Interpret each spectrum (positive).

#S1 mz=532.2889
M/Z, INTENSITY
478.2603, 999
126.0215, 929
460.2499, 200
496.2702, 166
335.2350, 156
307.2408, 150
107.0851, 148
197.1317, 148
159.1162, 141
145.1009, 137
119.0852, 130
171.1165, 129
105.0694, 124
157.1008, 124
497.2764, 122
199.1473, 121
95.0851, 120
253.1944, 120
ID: Likely formula C26H45NO8S ([M+H]+, ion C26H46NO8S+). Likely class: Steroids and steroid derivatives. (p = 0.96). Elutes at 309 s.
Structure candidates for C26H45NO8S [M+H]+, most likely first: CC(CCC(=O)NCCS(=O)(=O)O)C1CCC2C3C(O)CC4C(O)C(O)CCC4(C)C3CC(O)C12C (0.09); CC(CCC(=O)NCCS(=O)(=O)O)C1CCC2(O)C3C(O)CC4CC(O)CC(O)C4(C)C3CCC12C (0.05); CC(CC(O)C(=O)NCCS(=O)(=O)O)C1CC(O)C2C3C(O)CC4CC(O)CCC4(C)C3CCC12C (0.05); CC(CCC(=O)NCCS(=O)(=O)O)C1CCC2C3C(O)C(O)C4CC(O)CCC4(C)C3CC(O)C12C (in silico) (0.03); something else (0.78)
Peaks: 95.0851 = C7H11+; 105.0694 = C8H9+; 107.0851 = C8H11+; 119.0852 = C9H11+; 126.0215 = C2H8NO3S+; 145.1009 = C11H13+; 157.1008 = C12H13+; 159.1162 = C12H15+; 171.1165 = C13H15+; 197.1317 = C15H17+; 199.1473 = C15H19+; 253.1944 = C19H25+; 307.2408 = C23H31+; 335.2350 = C24H31O+ loss of C2H15NO7S; 460.2499 = C26H38NO4S+ loss of H8O4; 478.2603 = C26H40NO5S+ loss of 3 H2O; 496.2702 = C26H42NO6S+ loss of 2 H2O; 497.2764 = C26H43NO6S+•

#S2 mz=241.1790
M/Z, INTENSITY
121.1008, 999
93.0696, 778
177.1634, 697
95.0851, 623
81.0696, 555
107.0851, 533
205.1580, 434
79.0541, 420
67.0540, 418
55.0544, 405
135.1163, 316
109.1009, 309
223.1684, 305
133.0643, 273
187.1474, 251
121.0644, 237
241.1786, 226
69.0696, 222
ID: Composition C14H25O3+; not identified further. (p = 0.99). Elutes at 302 s.
Peaks: 55.0544 = C4H7+ loss of C10H18O3; 67.0540 = C5H7+ loss of C9H18O3; 69.0696 = C5H9+ loss of C9H16O3; 79.0541 = C6H7+ loss of C8H18O3; 81.0696 = C6H9+ loss of C8H16O3; 93.0696 = C7H9+ loss of C7H16O3; 95.0851 = C7H11+ loss of C7H14O3; 107.0851 = C8H11+ loss of C6H14O3; 109.1009 = C8H13+ loss of C6H12O3; 121.0644 = C8H9O+ loss of C6H16O2; 121.1008 = C9H13+ loss of C5H12O3; 135.1163 = C10H15+ loss of C4H10O3; 177.1634 = C13H21+ loss of CH2O2 + H2O; 187.1474 = C14H19+ loss of 3 H2O; 205.1580 = C14H21O+ loss of 2 H2O; 223.1684 = C14H23O2+ loss of H2O; 241.1786 = C14H25O3+ precursor

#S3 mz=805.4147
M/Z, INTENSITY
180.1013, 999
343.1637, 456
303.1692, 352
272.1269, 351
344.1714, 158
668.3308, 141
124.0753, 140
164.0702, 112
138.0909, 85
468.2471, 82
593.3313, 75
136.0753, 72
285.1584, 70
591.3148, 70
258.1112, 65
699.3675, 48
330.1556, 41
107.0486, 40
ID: Unassigned. Elutes at 311 s.

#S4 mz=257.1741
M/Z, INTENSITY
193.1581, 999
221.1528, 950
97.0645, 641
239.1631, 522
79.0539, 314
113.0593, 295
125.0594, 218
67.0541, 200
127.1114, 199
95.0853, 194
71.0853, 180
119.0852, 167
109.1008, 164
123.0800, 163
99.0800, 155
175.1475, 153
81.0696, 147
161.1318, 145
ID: Likely formula C14H24O4 ([M+H]+, ion C14H25O4+). (p = 0.93). Elutes at 309 s.
Peaks: 67.0541 = C5H7+ loss of C9H18O4; 71.0853 = C5H11+ loss of C9H14O4; 79.0539 = C6H7+ loss of C8H18O4; 81.0696 = C6H9+ loss of C8H16O4; 95.0853 = C7H11+ loss of C7H14O4; 97.0645 = C6H9O+ loss of C8H16O3; 99.0800 = C6H11O+ loss of C8H14O3; 109.1008 = C8H13+ loss of C6H12O4; 113.0593 = C6H9O2+ loss of C8H16O2; 119.0852 = C9H11+ loss of C5H14O4; 123.0800 = C8H11O+ loss of C6H14O3; 125.0594 = C7H9O2+ loss of C7H16O2; 127.1114 = C8H15O+ loss of C6H10O3; 161.1318 = C12H17+ loss of C2H8O4; 175.1475 = C13H19+ loss of CH6O4; 193.1581 = C13H21O+ loss of CH2O2 + H2O; 221.1528 = C14H21O2+ loss of 2 H2O; 239.1631 = C14H23O3+ loss of H2O

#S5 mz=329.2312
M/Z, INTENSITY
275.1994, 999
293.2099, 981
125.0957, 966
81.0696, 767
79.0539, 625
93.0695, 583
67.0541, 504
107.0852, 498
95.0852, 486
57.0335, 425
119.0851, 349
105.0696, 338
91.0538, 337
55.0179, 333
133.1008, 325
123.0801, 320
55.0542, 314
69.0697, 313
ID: Composition C18H33O5+; not identified further. (p = 1.00). Elutes at 297 s.
Peaks: 55.0179 = C3H3O+; 55.0542 = C4H7+; 57.0335 = C3H5O+; 67.0541 = C5H7+; 69.0697 = C5H9+; 79.0539 = C6H7+; 81.0696 = C6H9+; 91.0538 = C7H7+; 93.0695 = C7H9+; 95.0852 = C7H11+; 105.0696 = C8H9+; 107.0852 = C8H11+; 119.0851 = C9H11+; 123.0801 = C8H11O+; 125.0957 = C8H13O+; 133.1008 = C10H13+ loss of C8H20O5; 275.1994 = C18H27O2+ loss of 3 H2O; 293.2099 = C18H29O3+ loss of 2 H2O

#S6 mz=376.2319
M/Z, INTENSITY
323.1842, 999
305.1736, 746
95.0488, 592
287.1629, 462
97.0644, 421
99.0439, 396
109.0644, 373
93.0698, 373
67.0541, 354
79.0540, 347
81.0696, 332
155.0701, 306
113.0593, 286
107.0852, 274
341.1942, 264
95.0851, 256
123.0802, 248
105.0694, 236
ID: Likely formula C18H30O7 ([M+NH4]+, ion C18H34NO7+). (p = 0.98). Elutes at 304 s.
Peaks: 67.0541 = C5H7+; 79.0540 = C6H7+; 81.0696 = C6H9+; 93.0698 = C7H9+; 95.0488 = C6H7O+; 95.0851 = C7H11+; 97.0644 = C6H9O+; 99.0439 = C5H7O2+; 105.0694 = C8H9+; 107.0852 = C8H11+; 109.0644 = C7H9O+; 113.0593 = C6H9O2+; 123.0802 = C8H11O+; 155.0701 = C8H11O3+; 287.1629 = C18H23O3+ loss of H11NO4; 305.1736 = C18H25O4+ loss of H9NO3; 323.1842 = C18H27O5+ loss of 2 H2O + NH3; 341.1942 = C18H29O6+ loss of H2O + NH3

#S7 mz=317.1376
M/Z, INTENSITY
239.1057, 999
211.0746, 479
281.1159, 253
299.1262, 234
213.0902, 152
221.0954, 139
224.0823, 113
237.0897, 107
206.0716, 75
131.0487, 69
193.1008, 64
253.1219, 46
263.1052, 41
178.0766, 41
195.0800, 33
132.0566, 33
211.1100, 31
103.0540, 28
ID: Composition C18H21O5+; not identified further. (p = 0.99). Elutes at 305 s.
Peaks: 131.0487 = C9H7O+ loss of C9H14O4; 193.1008 = C15H13+ loss of C3H8O5; 211.0746 = C14H11O2+ loss of C4H10O3; 213.0902 = C14H13O2+ loss of C4H8O3; 221.0954 = C16H13O+ loss of C2H8O4; 224.0823 = C15H12O2+•; 237.0897 = C16H13O2+ loss of C2H8O3; 239.1057 = C16H15O2+ loss of C2H6O3; 253.1219 = C17H17O2+ loss of CH2O2 + H2O; 263.1052 = C18H15O2+ loss of 3 H2O; 281.1159 = C18H17O3+ loss of 2 H2O; 299.1262 = C18H19O4+ loss of H2O

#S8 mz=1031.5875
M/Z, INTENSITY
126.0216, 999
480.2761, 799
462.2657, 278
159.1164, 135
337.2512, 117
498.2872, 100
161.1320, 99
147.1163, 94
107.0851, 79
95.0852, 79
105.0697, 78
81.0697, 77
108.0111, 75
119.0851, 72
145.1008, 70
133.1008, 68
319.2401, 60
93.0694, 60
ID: Composition C52H91N2O14S2+; not identified further. Likely class: Steroids and steroid derivatives. (p = 1.00). Elutes at 300 s.
Structure candidates for C26H45NO7S [2M+H]+, most likely first: taurohyocholic acid, CC(CCC(=O)NCCS(=O)(=O)O)C1CCC2C3C(O)C(O)C4CC(O)CCC4(C)C3CCC12C (0.30); something else (0.70)
Peaks: 81.0697 = C6H9+; 93.0694 = C7H9+; 95.0852 = C7H11+; 105.0697 = C8H9+; 107.0851 = C8H11+; 108.0111 = C2H6NO2S+; 119.0851 = C9H11+; 126.0216 = C2H8NO3S+; 133.1008 = C10H13+; 145.1008 = C11H13+; 147.1163 = C11H15+; 159.1164 = C12H15+; 161.1320 = C12H17+

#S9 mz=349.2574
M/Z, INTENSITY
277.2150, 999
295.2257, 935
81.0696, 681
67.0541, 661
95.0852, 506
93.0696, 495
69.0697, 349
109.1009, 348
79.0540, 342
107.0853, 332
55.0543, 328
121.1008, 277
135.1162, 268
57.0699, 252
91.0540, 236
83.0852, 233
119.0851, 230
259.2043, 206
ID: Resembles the [M+H]+ spectrum of FA 18:1;O2 (m/z 315.2530); the precursor differs by +H2O2. 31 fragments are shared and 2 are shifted. That gives C18H36O6 ([M+H]+). The scaffold is a hypothesis. Elutes at 312 s.
Peaks: 55.0543 = C4H7+; 57.0699 = C4H9+; 67.0541 = C5H7+; 69.0697 = C5H9+; 79.0540 = C6H7+; 81.0696 = C6H9+; 83.0852 = C6H11+; 91.0540 = C7H7+; 93.0696 = C7H9+; 95.0852 = C7H11+; 107.0853 = C8H11+; 109.1009 = C8H13+; 119.0851 = C9H11+; 121.1008 = C9H13+; 135.1162 = C10H15+; 295.2257 = C18H31O3+ loss of 3 H2O

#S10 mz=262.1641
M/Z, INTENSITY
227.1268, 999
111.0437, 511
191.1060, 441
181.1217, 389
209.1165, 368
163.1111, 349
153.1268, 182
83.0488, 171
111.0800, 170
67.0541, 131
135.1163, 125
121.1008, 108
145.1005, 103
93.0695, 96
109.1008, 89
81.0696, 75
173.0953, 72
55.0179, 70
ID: Likely formula C12H20O5 ([M+NH4]+, ion C12H24NO5+). (p = 0.97). Elutes at 295 s.
Structure candidates for C12H20O5 [M+NH4]+, most likely first: 4-Oxododecanedioic acid, O=C(O)CCCCCCCC(=O)CCC(=O)O (0.30); 6-Oxododecanedioic acid, O=C(O)CCCCCC(=O)CCCCC(=O)O (0.04); something else (0.66)
Peaks: 55.0179 = C3H3O+; 67.0541 = C5H7+ loss of C7H17NO5; 81.0696 = C6H9+ loss of C6H15NO5; 83.0488 = C5H7O+ loss of C7H17NO4; 93.0695 = C7H9+ loss of C5H15NO5; 109.1008 = C8H13+ loss of C4H11NO5; 111.0437 = C6H7O2+ loss of C6H17NO3; 111.0800 = C7H11O+ loss of C5H13NO4; 121.1008 = C9H13+ loss of C3H11NO5; 135.1163 = C10H15+ loss of C2H9NO5; 145.1005 = C11H13+ loss of CH11NO5; 153.1268 = C10H17O+ loss of C2H7NO4; 163.1111 = C11H15O+ loss of CH9NO4; 173.0953 = C12H13O+ loss of H11NO4; 181.1217 = C11H17O2+ loss of CH7NO3; 191.1060 = C12H15O2+ loss of H9NO3; 209.1165 = C12H17O3+ loss of 2 H2O + NH3; 227.1268 = C12H19O4+ loss of H2O + NH3

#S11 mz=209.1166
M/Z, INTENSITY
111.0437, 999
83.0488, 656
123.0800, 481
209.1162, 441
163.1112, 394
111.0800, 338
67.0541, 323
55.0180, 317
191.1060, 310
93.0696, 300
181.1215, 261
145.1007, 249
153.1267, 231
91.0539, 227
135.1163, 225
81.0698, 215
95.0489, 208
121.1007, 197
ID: Composition C12H17O3+; not identified further. May be an in-source fragment. (p = 1.00). Elutes at 294 s.
Peaks: 55.0180 = C3H3O+ loss of C9H14O2; 67.0541 = C5H7+ loss of C7H10O3; 81.0698 = C6H9+ loss of C6H8O3; 83.0488 = C5H7O+ loss of C7H10O2; 91.0539 = C7H7+ loss of C5H10O3; 93.0696 = C7H9+ loss of C5H8O3; 95.0489 = C6H7O+ loss of C6H10O2; 111.0437 = C6H7O2+ loss of C6H10O; 111.0800 = C7H11O+ loss of C5H6O2; 121.1007 = C9H13+ loss of C3H4O3; 123.0800 = C8H11O+ loss of C4H6O2; 135.1163 = C10H15+ loss of C2H2O3; 145.1007 = C11H13+ loss of CH2O2 + H2O; 153.1267 = C10H17O+ loss of C2O2; 163.1112 = C11H15O+ loss of CH2O2; 181.1215 = C11H17O2+ loss of CO; 191.1060 = C12H15O2+ loss of H2O; 209.1162 = C12H17O3+ precursor

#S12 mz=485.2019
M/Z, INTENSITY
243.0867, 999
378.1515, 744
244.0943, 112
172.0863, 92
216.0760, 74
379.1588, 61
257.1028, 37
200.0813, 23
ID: Not annotated. Elutes at 296 s.

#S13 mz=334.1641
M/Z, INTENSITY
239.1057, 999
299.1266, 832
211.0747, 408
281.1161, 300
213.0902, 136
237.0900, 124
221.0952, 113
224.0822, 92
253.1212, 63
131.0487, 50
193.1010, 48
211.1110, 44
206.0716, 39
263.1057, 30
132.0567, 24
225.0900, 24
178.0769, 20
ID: Likely formula C18H20O5 ([M+NH4]+, ion C18H24NO5+). (p = 0.96). Elutes at 311 s.
Peaks: 131.0487 = C9H7O+; 193.1010 = C15H13+ loss of C3H11NO5; 211.1110 = C15H15O+ loss of C3H9NO4; 213.0902 = C14H13O2+ loss of C4H11NO3; 221.0952 = C16H13O+ loss of C2H11NO4; 237.0900 = C16H13O2+ loss of C2H11NO3; 239.1057 = C16H15O2+ loss of C2H9NO3; 253.1212 = C17H17O2+ loss of CH7NO3; 281.1161 = C18H17O3+ loss of 2 H2O + NH3; 299.1266 = C18H19O4+ loss of H2O + NH3

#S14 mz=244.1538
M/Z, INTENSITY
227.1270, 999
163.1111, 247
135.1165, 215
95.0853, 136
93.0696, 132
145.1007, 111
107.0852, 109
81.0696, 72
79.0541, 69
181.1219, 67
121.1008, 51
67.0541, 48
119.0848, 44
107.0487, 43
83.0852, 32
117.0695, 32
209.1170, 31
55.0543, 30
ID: Composition C12H22NO4+; not identified further. (p = 1.00). Elutes at 310 s.
Peaks: 67.0541 = C5H7+ loss of C7H15NO4; 79.0541 = C6H7+ loss of C6H15NO4; 81.0696 = C6H9+ loss of C6H13NO4; 93.0696 = C7H9+ loss of C5H13NO4; 95.0853 = C7H11+ loss of C5H11NO4; 107.0487 = C7H7O+ loss of C5H15NO3; 107.0852 = C8H11+ loss of C4H11NO4; 119.0848 = C9H11+ loss of C3H11NO4; 121.1008 = C9H13+ loss of C3H9NO4; 135.1165 = C10H15+ loss of C2H7NO4; 145.1007 = C11H13+ loss of CH9NO4; 163.1111 = C11H15O+ loss of CH7NO3; 181.1219 = C11H17O2+ loss of CH5NO2; 227.1270 = C12H19O4+ loss of NH3

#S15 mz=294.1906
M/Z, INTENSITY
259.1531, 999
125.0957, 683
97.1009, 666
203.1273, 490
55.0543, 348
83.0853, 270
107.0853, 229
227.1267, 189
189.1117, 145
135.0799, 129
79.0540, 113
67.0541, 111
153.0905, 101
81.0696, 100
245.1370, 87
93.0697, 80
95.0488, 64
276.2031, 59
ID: Likely formula C13H24O6 ([M+NH4]+, ion C13H28NO6+). (p = 1.00). Elutes at 313 s.
Structure candidates for C13H24O6 [M+NH4]+, most likely first: 9-O-(2,3-dihydroxypropyl) 1-O-methyl nonanedioate, COC(=O)CCCCCCCC(=O)OCC(O)CO (in silico) (0.09); COC(=O)CCCCCCCC(=O)OC(CO)CO (in silico) (0.03); something else (0.88)
Peaks: 55.0543 = C4H7+; 67.0541 = C5H7+; 79.0540 = C6H7+; 81.0696 = C6H9+; 83.0853 = C6H11+; 93.0697 = C7H9+; 95.0488 = C6H7O+ loss of C7H21NO5; 97.1009 = C7H13+ loss of C6H15NO6; 107.0853 = C8H11+ loss of C5H17NO6; 125.0957 = C8H13O+ loss of C5H15NO5; 135.0799 = C9H11O+ loss of C4H17NO5; 153.0905 = C9H13O2+ loss of C4H15NO4; 189.1117 = C9H17O4+ loss of C4H11NO2; 203.1273 = C10H19O4+ loss of C3H9NO2; 227.1267 = C12H19O4+ loss of CH9NO2; 245.1370 = C12H21O5+ loss of CH7NO; 259.1531 = C13H23O5+ loss of H2O + NH3

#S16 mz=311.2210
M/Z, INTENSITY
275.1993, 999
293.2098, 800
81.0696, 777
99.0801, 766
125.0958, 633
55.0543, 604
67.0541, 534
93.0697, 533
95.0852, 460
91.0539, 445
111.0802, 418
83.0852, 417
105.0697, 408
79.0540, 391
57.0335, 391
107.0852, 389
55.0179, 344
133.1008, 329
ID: Composition C18H31O4+; not identified further. (p = 1.00). Elutes at 297 s.
Peaks: 55.0179 = C3H3O+; 55.0543 = C4H7+; 57.0335 = C3H5O+; 67.0541 = C5H7+; 79.0540 = C6H7+; 81.0696 = C6H9+; 83.0852 = C6H11+; 91.0539 = C7H7+; 93.0697 = C7H9+; 95.0852 = C7H11+; 99.0801 = C6H11O+; 105.0697 = C8H9+; 107.0852 = C8H11+; 111.0802 = C7H11O+; 125.0958 = C8H13O+ loss of C10H18O3; 133.1008 = C10H13+ loss of C8H18O4; 275.1993 = C18H27O2+ loss of 2 H2O; 293.2098 = C18H29O3+ loss of H2O

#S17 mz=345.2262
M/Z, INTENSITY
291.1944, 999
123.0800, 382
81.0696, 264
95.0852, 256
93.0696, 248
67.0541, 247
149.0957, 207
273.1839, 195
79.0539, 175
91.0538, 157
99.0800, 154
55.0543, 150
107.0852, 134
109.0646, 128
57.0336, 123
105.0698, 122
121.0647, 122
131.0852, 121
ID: Likely formula C18H32O6 ([M+H]+, ion C18H33O6+). (p = 0.90). Elutes at 303 s.
Structure candidates for C18H32O6 [M+H]+, most likely first: delta14-10-PhytoF, CCC(O)C=CC1OC(C(O)CCCCCCCC(=O)O)CC1O (0.07); FA 18:2+4O, CCC(O)C1CC(O)C(C=CC(O)CCCCCCCC(=O)O)O1 (0.06); delta10-13-PhytoF, CCC1OC(C(O)C=CC(O)CCCCCCCC(=O)O)CC1O (0.04); delta14-9-PhytoF, CCC(O)C=CC(O)C1CC(O)C(CCCCCCCC(=O)O)O1 (0.04); something else (0.79)
Peaks: 55.0543 = C4H7+; 57.0336 = C3H5O+; 67.0541 = C5H7+; 79.0539 = C6H7+; 81.0696 = C6H9+; 91.0538 = C7H7+; 93.0696 = C7H9+; 95.0852 = C7H11+; 99.0800 = C6H11O+; 105.0698 = C8H9+; 107.0852 = C8H11+; 109.0646 = C7H9O+; 121.0647 = C8H9O+; 123.0800 = C8H11O+; 131.0852 = C10H11+; 149.0957 = C10H13O+ loss of C8H20O5; 273.1839 = C18H25O2+ loss of H8O4; 291.1944 = C18H27O3+ loss of 3 H2O

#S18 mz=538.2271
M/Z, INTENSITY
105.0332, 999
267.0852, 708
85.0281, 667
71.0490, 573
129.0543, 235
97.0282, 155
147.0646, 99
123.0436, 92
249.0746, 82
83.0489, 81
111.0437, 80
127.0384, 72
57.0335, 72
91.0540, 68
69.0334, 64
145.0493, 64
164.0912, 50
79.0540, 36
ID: Likely formula C26H32O11 ([M+NH4]+, ion C26H36NO11+). (p = 1.00). Elutes at 298 s.
Peaks: 57.0335 = C3H5O+; 69.0334 = C4H5O+; 71.0490 = C4H7O+; 83.0489 = C5H7O+; 85.0281 = C4H5O2+; 91.0540 = C7H7+; 97.0282 = C5H5O2+; 105.0332 = C7H5O+; 111.0437 = C6H7O2+; 123.0436 = C7H7O2+; 127.0384 = C6H7O3+; 129.0543 = C6H9O3+; 145.0493 = C6H9O4+; 147.0646 = C6H11O4+; 164.0912 = C6H14NO4+; 249.0746 = C13H13O5+; 267.0852 = C13H15O6+

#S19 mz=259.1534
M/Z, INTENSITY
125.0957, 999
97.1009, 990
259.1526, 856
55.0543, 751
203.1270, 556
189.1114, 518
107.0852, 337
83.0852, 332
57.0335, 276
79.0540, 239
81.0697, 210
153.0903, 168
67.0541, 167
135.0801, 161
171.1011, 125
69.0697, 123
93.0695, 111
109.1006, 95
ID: Composition C13H23O5+; not identified further. Likely class: Fatty Acyls. May be an in-source fragment. (p = 1.00). Elutes at 313 s.
Peaks: 55.0543 = C4H7+; 57.0335 = C3H5O+; 67.0541 = C5H7+ loss of C8H16O5; 69.0697 = C5H9+ loss of C8H14O5; 79.0540 = C6H7+ loss of C7H16O5; 81.0697 = C6H9+ loss of C7H14O5; 83.0852 = C6H11+ loss of C7H12O5; 93.0695 = C7H9+ loss of C6H14O5; 97.1009 = C7H13+ loss of C6H10O5; 107.0852 = C8H11+ loss of C5H12O5; 109.1006 = C8H13+ loss of C5H10O5; 125.0957 = C8H13O+ loss of C5H10O4; 135.0801 = C9H11O+ loss of C4H12O4; 153.0903 = C9H13O2+ loss of C4H10O3; 171.1011 = C9H15O3+ loss of C4H8O2; 189.1114 = C9H17O4+ loss of C4H6O; 203.1270 = C10H19O4+ loss of C3H4O; 259.1526 = C13H23O5+ precursor

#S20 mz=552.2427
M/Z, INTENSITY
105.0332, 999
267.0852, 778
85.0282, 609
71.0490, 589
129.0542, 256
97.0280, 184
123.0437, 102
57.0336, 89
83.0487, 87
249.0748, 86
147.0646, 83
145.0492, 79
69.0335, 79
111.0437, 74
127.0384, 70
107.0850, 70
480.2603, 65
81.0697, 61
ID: Likely formula C27H34O11 ([M+NH4]+, ion C27H38NO11+). (p = 0.99). Elutes at 311 s.
Peaks: 57.0336 = C3H5O+; 69.0335 = C4H5O+; 71.0490 = C4H7O+; 81.0697 = C6H9+; 83.0487 = C5H7O+; 85.0282 = C4H5O2+; 97.0280 = C5H5O2+; 105.0332 = C7H5O+; 107.0850 = C8H11+; 111.0437 = C6H7O2+; 123.0437 = C7H7O2+; 127.0384 = C6H7O3+; 129.0542 = C6H9O3+; 145.0492 = C6H9O4+; 147.0646 = C6H11O4+; 249.0748 = C13H13O5+; 267.0852 = C13H15O6+; 480.2603 = C25H38NO8+ loss of C2O3

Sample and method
Sample origin: Mus musculus
MS platform: Q Exactive
Project: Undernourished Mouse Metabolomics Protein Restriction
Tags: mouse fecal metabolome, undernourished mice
